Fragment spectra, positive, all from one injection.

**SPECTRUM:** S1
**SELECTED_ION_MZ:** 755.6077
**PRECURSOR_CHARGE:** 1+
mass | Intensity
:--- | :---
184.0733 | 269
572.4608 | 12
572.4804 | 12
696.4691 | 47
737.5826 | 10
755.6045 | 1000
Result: Likely formula C43H83N2O6P ([M+H]+, ion C43H84N2O6P+). Likely class: Sphingolipids. Retention time: 368 s.
Peak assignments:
- 755.6045 C43H84N2O6P+ (precursor)
- 572.4804 C33H67NO4P+
- 184.0733 C5H15NO4P+

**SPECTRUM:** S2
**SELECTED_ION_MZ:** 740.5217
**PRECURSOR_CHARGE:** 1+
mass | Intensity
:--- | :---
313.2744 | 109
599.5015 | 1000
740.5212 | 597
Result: Ion formula C41H75NO8P+; adduct and structure open. Likely class: Glycerophospholipids. Retention time: 384 s.
Peak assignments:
- 740.5212 C41H75NO8P+ (precursor)
- 599.5015 C39H67O4+
- 313.2744 C19H37O3+

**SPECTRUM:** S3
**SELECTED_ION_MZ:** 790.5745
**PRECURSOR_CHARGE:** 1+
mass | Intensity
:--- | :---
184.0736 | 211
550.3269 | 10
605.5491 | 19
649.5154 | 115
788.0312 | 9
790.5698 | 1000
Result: [M+H]+ of PC O-38:7, C46H80NO7P (rule-based lipid annotation). Sum composition; the individual chains are not resolved. Retention time: 387 s.
Peak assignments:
- 790.5698 C46H81NO7P+ (precursor)
- 605.5491 C39H73O4+
- 550.3269 C30H49NO6P+
- 184.0736 C5H15NO4P+

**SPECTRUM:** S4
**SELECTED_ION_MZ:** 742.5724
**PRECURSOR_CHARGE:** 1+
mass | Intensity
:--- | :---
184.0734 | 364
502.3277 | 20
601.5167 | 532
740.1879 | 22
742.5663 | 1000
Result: ether phosphatidylcholine; PC O-34:3; C42H80NO7P; [M+H]+. Only the total of carbons and double bonds is known. Retention time: 392 s.
Peak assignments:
- 742.5663 C42H81NO7P+ (precursor)
- 601.5167 C39H69O4+
- 184.0734 C5H15NO4P+

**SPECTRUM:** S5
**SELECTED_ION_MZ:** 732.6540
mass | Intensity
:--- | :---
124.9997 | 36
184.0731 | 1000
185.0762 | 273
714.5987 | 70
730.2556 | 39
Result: No annotation. Retention time: 394 s.

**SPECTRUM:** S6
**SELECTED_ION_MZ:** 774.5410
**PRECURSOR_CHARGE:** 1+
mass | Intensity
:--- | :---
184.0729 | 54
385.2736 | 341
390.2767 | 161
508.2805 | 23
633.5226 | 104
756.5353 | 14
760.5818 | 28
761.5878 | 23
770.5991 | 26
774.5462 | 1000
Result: Ion formula C45H77NO7P+; adduct and structure open. Likely class: Glycerophospholipids. Retention time: 403 s.
Peak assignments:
- 774.5462 C45H77NO7P+ (precursor)
- 508.2805 C27H43NO6P+
- 390.2767 C20H41NO4P+
- 184.0729 C5H15NO4P+

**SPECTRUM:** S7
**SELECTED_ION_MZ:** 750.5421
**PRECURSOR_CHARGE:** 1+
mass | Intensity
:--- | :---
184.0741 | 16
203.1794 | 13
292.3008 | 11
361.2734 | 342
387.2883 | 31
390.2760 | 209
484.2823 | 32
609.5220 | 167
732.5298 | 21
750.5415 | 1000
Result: Likely formula C43H76NO7P ([M+H]+, ion C43H77NO7P+). Likely class: Glycerophospholipids. Retention time: 412 s.
Peak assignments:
- 750.5415 C43H77NO7P+ (precursor)
- 732.5298 C43H75NO6P+
- 484.2823 C25H43NO6P+
- 390.2760 C20H41NO4P+
- 387.2883 C25H39O3+
- 361.2734 C23H37O3+
- 184.0741 C5H15NO4P+

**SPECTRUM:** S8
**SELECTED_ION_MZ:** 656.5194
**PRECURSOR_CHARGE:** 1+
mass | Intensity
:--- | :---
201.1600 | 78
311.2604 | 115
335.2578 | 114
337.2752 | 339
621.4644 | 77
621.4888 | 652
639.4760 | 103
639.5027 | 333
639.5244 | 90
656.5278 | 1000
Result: Ion formula C41H70NO5+; adduct and structure open. Retention time: 419 s.
Peak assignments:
- 656.5278 C41H70NO5+ (precursor)
- 639.5244 C41H69NO4+•
- 621.4888 C41H65O4+
- 337.2752 C21H37O3+
- 335.2578 C21H35O3+
- 311.2604 C22H33N+•

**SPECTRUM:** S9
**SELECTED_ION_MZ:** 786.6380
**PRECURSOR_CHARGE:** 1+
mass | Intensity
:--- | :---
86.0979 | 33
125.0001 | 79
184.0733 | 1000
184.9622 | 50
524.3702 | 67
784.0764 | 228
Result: Best ion formula, uncertain: C45H89NO7P+. Another ion of the same compound would help confirm this. Retention time: 420 s.
Peak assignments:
- 524.3702 C26H55NO7P+
- 184.0733 C5H15NO4P+
- 125.0001 C2H6O4P+

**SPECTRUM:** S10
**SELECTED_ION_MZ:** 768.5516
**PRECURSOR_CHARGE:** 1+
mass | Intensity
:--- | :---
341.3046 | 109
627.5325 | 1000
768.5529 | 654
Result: Ion formula C43H79NO8P+; adduct and structure open. Likely class: Glycerophospholipids. Retention time: 423 s.
Peak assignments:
- 768.5529 C43H79NO8P+ (precursor)
- 627.5325 C41H71O4+
- 341.3046 C21H41O3+

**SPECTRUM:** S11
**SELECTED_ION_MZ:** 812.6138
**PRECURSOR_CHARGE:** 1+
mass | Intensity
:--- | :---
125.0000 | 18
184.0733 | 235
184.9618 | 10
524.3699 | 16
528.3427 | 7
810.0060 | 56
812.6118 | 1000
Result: PC 38:3, C46H86NO8P, [M+H]+; phosphatidylcholine by its class-specific fragments. Retention time: 423 s.
Peak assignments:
- 812.6118 C46H87NO8P+ (precursor)
- 524.3699 C26H55NO7P+
- 184.0733 C5H15NO4P+
- 125.0000 C2H6O4P+

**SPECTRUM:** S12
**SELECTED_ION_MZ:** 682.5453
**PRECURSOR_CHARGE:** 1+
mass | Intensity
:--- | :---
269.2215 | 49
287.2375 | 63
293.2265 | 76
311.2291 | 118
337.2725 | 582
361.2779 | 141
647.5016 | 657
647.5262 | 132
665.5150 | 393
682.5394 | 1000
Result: Ion formula C43H72NO5+; adduct and structure open. Retention time: 432 s.
Peak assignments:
- 682.5394 C43H72NO5+ (precursor)
- 665.5150 C43H69O5+
- 647.5262 C43H69NO3+•
- 647.5016 C43H67O4+
- 361.2779 C26H35N+•
- 337.2725 C21H37O3+
- 293.2265 C22H29+
- 287.2375 C20H31O+

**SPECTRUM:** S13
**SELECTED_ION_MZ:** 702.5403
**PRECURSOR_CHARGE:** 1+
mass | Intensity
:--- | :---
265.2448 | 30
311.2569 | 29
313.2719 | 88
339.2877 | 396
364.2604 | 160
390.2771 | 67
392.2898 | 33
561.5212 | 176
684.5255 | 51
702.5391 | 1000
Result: Likely formula C39H76NO7P ([M+H]+, ion C39H77NO7P+). Retention time: 433 s.
Peak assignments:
- 702.5391 C39H77NO7P+ (precursor)
- 561.5212 C37H69O3+
- 390.2771 C20H41NO4P+
- 364.2604 C18H39NO4P+
- 339.2877 C21H39O3+
- 313.2719 C19H37O3+
- 311.2569 C19H35O3+

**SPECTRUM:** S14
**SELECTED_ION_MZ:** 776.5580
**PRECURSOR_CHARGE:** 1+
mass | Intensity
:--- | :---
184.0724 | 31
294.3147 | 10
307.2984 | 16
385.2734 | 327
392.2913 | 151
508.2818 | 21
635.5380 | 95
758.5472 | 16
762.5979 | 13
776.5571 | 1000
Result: Ion formula C45H79NO7P+; adduct and structure open. Likely class: Glycerophospholipids. Retention time: 435 s.
Peak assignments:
- 776.5571 C45H79NO7P+ (precursor)
- 758.5472 C45H77NO6P+
- 508.2818 C27H43NO6P+
- 392.2913 C20H43NO4P+
- 307.2984 C21H39O+
- 184.0724 C5H15NO4P+

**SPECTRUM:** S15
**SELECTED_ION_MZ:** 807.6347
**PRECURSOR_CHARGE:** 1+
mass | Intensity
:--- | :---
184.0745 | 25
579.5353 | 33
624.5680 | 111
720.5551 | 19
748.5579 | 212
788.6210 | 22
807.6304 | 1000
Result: Lipid SM 40:2;O2 (C45H89N2O6P, [M+Na]+); chains and positions are not fixed. Retention time: 440 s.
Peak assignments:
- 807.6304 C45H89N2NaO6P+ (precursor)
- 748.5579 C42H80NNaO6P+

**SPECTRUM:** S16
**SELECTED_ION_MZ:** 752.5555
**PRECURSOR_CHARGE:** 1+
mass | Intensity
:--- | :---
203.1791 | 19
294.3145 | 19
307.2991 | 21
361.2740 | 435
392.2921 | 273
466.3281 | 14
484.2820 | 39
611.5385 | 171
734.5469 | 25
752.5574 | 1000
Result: Lipid PE O-38:5 (C43H78NO7P, [M+H]+); chains and positions are not fixed. Retention time: 442 s.
Peak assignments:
- 752.5574 C43H79NO7P+ (precursor)
- 734.5469 C43H77NO6P+
- 611.5385 C41H71O3+
- 484.2820 C25H43NO6P+
- 392.2921 C20H43NO4P+
- 361.2740 C23H37O3+
- 307.2991 C21H39O+
- 294.3145 C20H40N+
- 203.1791 C15H23+

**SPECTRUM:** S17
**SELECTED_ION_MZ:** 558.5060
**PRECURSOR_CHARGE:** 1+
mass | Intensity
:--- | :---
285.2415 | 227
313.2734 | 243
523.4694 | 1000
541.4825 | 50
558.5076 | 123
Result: Level 3: DG 14:0_16:0 | C33H64O5 | [M+NH4]+. The spectrum gives chain length, not branching or attachment site. Retention time: 445 s.
Peak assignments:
- 558.5076 C33H68NO5+ (precursor)
- 541.4825 C33H65O5+
- 523.4694 C33H63O4+
- 313.2734 C19H37O3+
- 285.2415 C17H33O3+

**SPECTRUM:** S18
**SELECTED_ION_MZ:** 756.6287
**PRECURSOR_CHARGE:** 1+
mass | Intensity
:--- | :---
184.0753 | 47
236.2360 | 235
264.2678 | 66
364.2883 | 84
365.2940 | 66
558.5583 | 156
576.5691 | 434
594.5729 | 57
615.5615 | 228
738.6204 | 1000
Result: Likely formula C44H85NO8 ([M+H]+, ion C44H86NO8+). Likely class: Sphingolipids. Retention time: 447 s.
Peak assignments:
- 738.6204 C44H84NO7+
- 576.5691 C38H74NO2+
- 558.5583 C38H72NO+
- 264.2678 C18H34N+
- 236.2360 C16H30N+
- 184.0753 C12H10NO+

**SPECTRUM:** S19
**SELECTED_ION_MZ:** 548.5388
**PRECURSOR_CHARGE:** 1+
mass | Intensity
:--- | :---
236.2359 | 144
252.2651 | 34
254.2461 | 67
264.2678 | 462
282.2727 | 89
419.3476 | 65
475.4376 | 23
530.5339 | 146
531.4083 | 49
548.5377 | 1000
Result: Level 3: Cer 36:1;O2 | C36H71NO3 | [M+H-H2O]+. Retention time: 449 s.
Peak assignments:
- 548.5377 C36H70NO2+ (precursor)
- 264.2678 C18H34N+
- 236.2359 C16H30N+

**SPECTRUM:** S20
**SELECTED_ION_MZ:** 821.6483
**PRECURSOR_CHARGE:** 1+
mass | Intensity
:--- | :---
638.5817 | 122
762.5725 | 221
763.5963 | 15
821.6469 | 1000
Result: Likely formula C46H91N2O6P ([M+Na]+, ion C46H91N2NaO6P+). Likely class: Sphingolipids. Retention time: 454 s.
Peak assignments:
- 821.6469 C46H91N2NaO6P+ (precursor)
- 763.5963 C44H85NaO6P+
- 762.5725 C43H82NNaO6P+

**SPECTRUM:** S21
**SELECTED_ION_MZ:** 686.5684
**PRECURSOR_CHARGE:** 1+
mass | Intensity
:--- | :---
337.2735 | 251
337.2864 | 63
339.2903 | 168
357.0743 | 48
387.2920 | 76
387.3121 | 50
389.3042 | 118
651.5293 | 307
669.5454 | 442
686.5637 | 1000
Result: diacylglycerol; DG 40:6; C43H72O5; [M+NH4]+. Sum composition; the individual chains are not resolved. Retention time: 461 s.
Peak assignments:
- 669.5454 C43H73O5+
- 389.3042 C25H41O3+
- 387.3121 C22H43O5+
- 387.2920 C25H39O3+
- 339.2903 C21H39O3+
- 337.2735 C21H37O3+

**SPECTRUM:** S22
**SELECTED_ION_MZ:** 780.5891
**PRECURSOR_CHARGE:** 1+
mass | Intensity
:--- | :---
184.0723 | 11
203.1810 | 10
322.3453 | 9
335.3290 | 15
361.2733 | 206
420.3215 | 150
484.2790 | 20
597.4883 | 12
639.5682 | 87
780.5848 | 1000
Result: Ion formula C45H83NO7P+; adduct and structure open. Retention time: 473 s.
Peak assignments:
- 780.5848 C45H83NO7P+ (precursor)
- 639.5682 C43H75O3+
- 420.3215 C22H47NO4P+
- 361.2733 C23H37O3+
- 335.3290 C23H43O+
- 322.3453 C22H44N+
- 184.0723 C5H15NO4P+

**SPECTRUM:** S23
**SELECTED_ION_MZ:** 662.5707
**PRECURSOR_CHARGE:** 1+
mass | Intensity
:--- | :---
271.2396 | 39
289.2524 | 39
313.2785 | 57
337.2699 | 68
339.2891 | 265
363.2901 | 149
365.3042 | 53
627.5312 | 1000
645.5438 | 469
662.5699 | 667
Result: Lipid: DG 18:1_20:3 (C41H72O5, [M+NH4]+). Retention time: 476 s.
Peak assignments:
- 662.5699 C41H76NO5+ (precursor)
- 645.5438 C41H73O5+
- 627.5312 C41H71O4+
- 365.3042 C23H41O3+
- 363.2901 C23H39O3+
- 339.2891 C21H39O3+

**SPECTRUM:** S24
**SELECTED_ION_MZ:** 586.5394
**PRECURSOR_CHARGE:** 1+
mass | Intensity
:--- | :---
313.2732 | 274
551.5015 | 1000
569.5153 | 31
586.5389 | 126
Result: Likely formula C35H68O5 ([M+NH4]+, ion C35H72NO5+). Retention time: 478 s.
Peak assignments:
- 586.5389 C35H72NO5+ (precursor)
- 551.5015 C35H67O4+
- 313.2732 C19H37O3+

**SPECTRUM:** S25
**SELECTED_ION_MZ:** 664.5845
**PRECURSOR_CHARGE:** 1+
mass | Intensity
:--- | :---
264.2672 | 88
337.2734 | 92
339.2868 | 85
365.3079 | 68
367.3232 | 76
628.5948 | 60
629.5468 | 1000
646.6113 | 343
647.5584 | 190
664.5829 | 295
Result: Best ion formula, uncertain: C41H78NO5+. Retention time: 494 s.
Peak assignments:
- 664.5829 C41H78NO5+ (precursor)
- 647.5584 C41H75O5+
- 629.5468 C41H73O4+
- 367.3232 C23H43O3+
- 337.2734 C21H37O3+
- 264.2672 C18H34N+

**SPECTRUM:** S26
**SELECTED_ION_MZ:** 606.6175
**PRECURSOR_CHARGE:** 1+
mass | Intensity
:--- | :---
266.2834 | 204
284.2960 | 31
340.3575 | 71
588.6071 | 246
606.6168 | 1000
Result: Ion formula C40H80NO2+; adduct and structure open. Likely class: Sphingolipids. Retention time: 517 s.
Chance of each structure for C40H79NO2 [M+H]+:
- N-[(E,2S,3R)-3-hydroxyoctadec-4-en-2-yl]docosanamide, CCCCCCCCCCCCCC=CC(O)C(C)NC(=O)CCCCCCCCCCCCCCCCCCCCC 0.43
- CCCCCCCCCCCCCC=CC(O)CCNC(=O)CCCCCCCCCCCCCCCCCCCCC (in silico) 0.03
- CCCCCCCCCCCCCC=CCC(CO)NC(=O)CCCCCCCCCCCCCCCCCCCCC (in silico) 0.03
- none of these 0.51
Peak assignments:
- 606.6168 C40H80NO2+ (precursor)
- 588.6071 C40H78NO+
- 340.3575 C22H46NO+
- 284.2960 C18H38NO+
- 266.2834 C18H36N+

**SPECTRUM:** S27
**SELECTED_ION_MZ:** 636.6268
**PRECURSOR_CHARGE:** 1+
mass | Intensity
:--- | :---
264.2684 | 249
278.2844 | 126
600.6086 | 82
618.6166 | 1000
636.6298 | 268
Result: Ion formula C41H82NO3+; adduct and structure open. Likely class: Sphingolipids. Retention time: 519 s.
Peak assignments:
- 636.6298 C41H82NO3+ (precursor)
- 618.6166 C41H80NO2+
- 600.6086 C41H78NO+
- 278.2844 C19H36N+
- 264.2684 C18H34N+

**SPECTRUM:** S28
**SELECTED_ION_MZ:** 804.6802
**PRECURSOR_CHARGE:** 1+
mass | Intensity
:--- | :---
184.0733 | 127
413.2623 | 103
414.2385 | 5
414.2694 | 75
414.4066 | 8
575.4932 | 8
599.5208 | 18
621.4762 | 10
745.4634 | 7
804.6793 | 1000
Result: [M+H]+ of PC O-38:0, C46H94NO7P (rule-based lipid annotation). Only the total of carbons and double bonds is known. Retention time: 523 s.
Peak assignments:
- 804.6793 C46H95NO7P+ (precursor)
- 184.0733 C5H15NO4P+

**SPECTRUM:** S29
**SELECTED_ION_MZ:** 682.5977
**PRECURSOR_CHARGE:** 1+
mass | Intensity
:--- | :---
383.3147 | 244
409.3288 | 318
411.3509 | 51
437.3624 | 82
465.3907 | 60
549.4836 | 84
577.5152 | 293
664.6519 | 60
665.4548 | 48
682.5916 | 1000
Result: [M+NH4]+ of TG 38:1, C41H76O6 (rule-based lipid annotation). Only the total of carbons and double bonds is known. Retention time: 532 s.
Peak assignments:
- 682.5916 C41H80NO6+ (precursor)
- 437.3624 C27H49O4+
- 409.3288 C25H45O4+
- 383.3147 C23H43O4+

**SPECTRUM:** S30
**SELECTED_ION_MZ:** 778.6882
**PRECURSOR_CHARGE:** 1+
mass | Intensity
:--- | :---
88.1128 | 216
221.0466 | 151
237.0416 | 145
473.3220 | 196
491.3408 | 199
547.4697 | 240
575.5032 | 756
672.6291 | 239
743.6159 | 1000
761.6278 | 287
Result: Level 4: C48H92NO6+. Retention time: 537 s.
Peak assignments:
- 672.6291 C44H82NO3+
- 575.5032 C37H67O4+
- 547.4697 C35H63O4+
- 88.1128 C5H14N+

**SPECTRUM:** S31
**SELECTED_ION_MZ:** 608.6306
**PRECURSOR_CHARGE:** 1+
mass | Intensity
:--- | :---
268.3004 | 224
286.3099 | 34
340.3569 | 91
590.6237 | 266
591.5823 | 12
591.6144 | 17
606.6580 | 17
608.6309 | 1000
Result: Likely formula C40H81NO2 ([M+H]+, ion C40H82NO2+). Likely class: Fatty Acyls. Retention time: 539 s.
Chance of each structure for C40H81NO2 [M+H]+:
- N-[(2S,3R)-3-hydroxyoctadecan-2-yl]docosanamide, CCCCCCCCCCCCCCCCCCCCCC(=O)NC(C)C(O)CCCCCCCCCCCCCCC 0.30
- CCCCCCCCCCCCCCCCCCCCCC(=O)NC(CO)CCCCCCCCCCCCCCCC (in silico) 0.05
- none of these 0.65
Peak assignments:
- 608.6309 C40H82NO2+ (precursor)
- 590.6237 C40H80NO+
- 340.3569 C22H46NO+
- 286.3099 C18H40NO+
- 268.3004 C18H38N+

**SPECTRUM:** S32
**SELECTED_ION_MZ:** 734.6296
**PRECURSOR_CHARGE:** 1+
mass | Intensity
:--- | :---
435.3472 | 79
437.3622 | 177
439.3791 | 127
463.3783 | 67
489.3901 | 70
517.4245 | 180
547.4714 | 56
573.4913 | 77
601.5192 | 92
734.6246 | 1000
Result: triacylglycerol; TG 42:3; C45H80O6; [M+NH4]+. Only the total of carbons and double bonds is known. Retention time: 539 s.
Peak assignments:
- 734.6246 C45H84NO6+ (precursor)
- 601.5192 C39H69O4+
- 573.4913 C37H65O4+
- 547.4714 C35H63O4+
- 517.4245 C33H57O4+
- 463.3783 C29H51O4+
- 439.3791 C27H51O4+
- 437.3622 C27H49O4+
- 435.3472 C27H47O4+

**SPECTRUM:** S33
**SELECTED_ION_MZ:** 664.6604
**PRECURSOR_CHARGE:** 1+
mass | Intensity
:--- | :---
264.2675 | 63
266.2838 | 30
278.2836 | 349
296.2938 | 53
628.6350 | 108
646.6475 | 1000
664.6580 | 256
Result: Likely formula C43H85NO3 ([M+H]+, ion C43H86NO3+). Likely class: Sphingolipids. Retention time: 544 s.
Peak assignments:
- 664.6580 C43H86NO3+ (precursor)
- 646.6475 C43H84NO2+
- 296.2938 C19H38NO+
- 278.2836 C19H36N+
- 264.2675 C18H34N+

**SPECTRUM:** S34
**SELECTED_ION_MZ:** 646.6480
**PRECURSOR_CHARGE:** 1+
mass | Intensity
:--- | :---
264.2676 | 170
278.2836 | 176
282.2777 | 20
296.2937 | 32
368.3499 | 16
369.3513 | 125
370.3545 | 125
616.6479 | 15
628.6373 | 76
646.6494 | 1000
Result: Ion formula C43H84NO2+; adduct and structure open. Retention time: 546 s.
Peak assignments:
- 646.6494 C43H84NO2+ (precursor)
- 628.6373 C43H82NO+
- 296.2937 C19H38NO+
- 282.2777 C18H36NO+
- 278.2836 C19H36N+
- 264.2676 C18H34N+

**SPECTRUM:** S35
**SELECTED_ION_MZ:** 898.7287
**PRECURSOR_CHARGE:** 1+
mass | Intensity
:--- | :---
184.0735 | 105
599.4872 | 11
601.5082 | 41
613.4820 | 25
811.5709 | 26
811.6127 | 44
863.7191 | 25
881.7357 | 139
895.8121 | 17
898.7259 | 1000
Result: Level 3: PC 44:2 | C52H100NO8P | [M+H]+. Retention time: 548 s.
Peak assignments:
- 898.7259 C52H101NO8P+ (precursor)
- 613.4820 C32H70O8P+
- 601.5082 C38H67NO4+•
- 184.0735 C5H15NO4P+

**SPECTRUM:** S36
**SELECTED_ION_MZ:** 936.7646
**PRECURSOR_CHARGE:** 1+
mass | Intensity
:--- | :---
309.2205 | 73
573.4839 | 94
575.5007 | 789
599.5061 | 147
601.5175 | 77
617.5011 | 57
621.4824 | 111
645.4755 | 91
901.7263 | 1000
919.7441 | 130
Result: Ion formula C57H103NNaO7+; adduct and structure open. Another ion of the same compound would help confirm this. Retention time: 548 s.
Peak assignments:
- 645.4755 C39H65O7+
- 621.4824 C39H66NaO4+
- 599.5061 C39H67O4+
- 573.4839 C35H66NaO4+

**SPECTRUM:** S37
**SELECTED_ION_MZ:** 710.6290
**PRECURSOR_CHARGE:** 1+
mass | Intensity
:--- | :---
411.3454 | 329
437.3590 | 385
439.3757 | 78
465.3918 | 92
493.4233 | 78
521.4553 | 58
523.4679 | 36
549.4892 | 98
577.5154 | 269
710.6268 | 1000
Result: [M+NH4]+ of TG 40:1, C43H80O6 (rule-based lipid annotation). Retention time: 555 s.
Peak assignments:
- 710.6268 C43H84NO6+ (precursor)
- 577.5154 C37H69O4+
- 549.4892 C35H65O4+
- 521.4553 C33H61O4+
- 493.4233 C31H57O4+
- 465.3918 C29H53O4+
- 439.3757 C27H51O4+
- 411.3454 C25H47O4+

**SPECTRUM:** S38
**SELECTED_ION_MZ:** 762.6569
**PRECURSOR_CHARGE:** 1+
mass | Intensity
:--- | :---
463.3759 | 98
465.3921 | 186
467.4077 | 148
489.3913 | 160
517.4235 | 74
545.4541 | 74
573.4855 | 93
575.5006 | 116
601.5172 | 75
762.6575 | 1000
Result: Level 3: TG 44:3 | C47H84O6 | [M+NH4]+. Retention time: 564 s.
Peak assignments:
- 762.6575 C47H88NO6+ (precursor)
- 601.5172 C39H69O4+
- 575.5006 C37H67O4+
- 573.4855 C37H65O4+
- 545.4541 C35H61O4+
- 517.4235 C33H57O4+
- 489.3913 C31H53O4+
- 467.4077 C29H55O4+
- 465.3921 C29H53O4+
- 463.3759 C29H51O4+

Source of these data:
Run type: pooled QC
Method: reversed phase LC-QTOF
Data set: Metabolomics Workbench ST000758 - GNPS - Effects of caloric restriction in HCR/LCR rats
